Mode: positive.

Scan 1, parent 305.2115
strong (>30%): 155.1432 [C10H19O+] 165.0914 [C10H13O2+] 177.0911 [C11H13O2+] 183.1382 [C11H19O2+] 305.2108 [C19H29O3+ (precursor)]
medium (5-30%): 109.1012 [C8H13+] 123.1170 [C9H15+] 137.1330 [C10H17+] 141.1277 [C9H17O+] 149.0600 [C9H9O2+] 165.1280 [C11H17O+] 191.1068 [C12H15O2+] 212.2375 287.2010 [C19H27O2+ (H2O lost)]
Interpretation: Composition C19H29O3+; not identified further. Estimated probability 0.99. Eluted at 14.0 min.

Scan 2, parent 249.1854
strong (>30%): 249.1855 [C16H25O2+ (precursor)]
medium (5-30%): 109.1013 [C8H13+] 135.0808 [C9H11O+] 149.0964 [C10H13O+] 151.0757 [C9H11O2+ (C7H14 lost)] 165.0914 [C10H13O2+ (C6H12 lost)] 175.1121 [C12H15O+ (C4H10O lost)] 179.1071 [C11H15O2+ (C5H10 lost)] 193.1227 [C12H17O2+ (C4H8 lost)] 231.1748 [C16H23O+ (H2O lost)]
weak (<5%): 147.0808 [C10H11O+] 161.0966 [C11H13O+ (C5H12O lost)] 163.1122 [C11H15O+ (C5H10O lost)] 189.1279 [C13H17O+ (C3H8O lost)]
Interpretation: Likely formula C16H24O2 ([M+H]+, ion C16H25O2+). Estimated probability 0.97. Eluted at 14.1 min.

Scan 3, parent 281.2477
strong (>30%): 263.2371 [C18H31O+ (H2O lost)] 281.2471 [C18H33O2+ (precursor)]
medium (5-30%): 95.0853 [C7H11+] 109.1011 [C8H13+] 121.1009 [C9H13+] 123.1167 [C9H15+] 135.1170 [C10H15+] 137.1326 [C10H17+] 149.1331 [C11H17+] 175.1486 223.2067 [C15H27O+ (C3H6O lost)] 239.2375 [C16H31O+ (C2H2O lost)] 245.2269 [C18H29+ (2 H2O lost)] 263.2005
Interpretation: Composition C18H33O2+; not identified further. Estimated probability 0.99. Eluted at 14.0 min.

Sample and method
Organism or sample type: Homo sapiens
Instrument: LTQ Orbitrap Velos
Sample metadata: treatment: mock infection (no virus); time: 12 h; method: lipidomics LC-MS/MS, positive mode, HSS T3, LTQ Orbitrap Velos; material: primary lung fibroblasts
Data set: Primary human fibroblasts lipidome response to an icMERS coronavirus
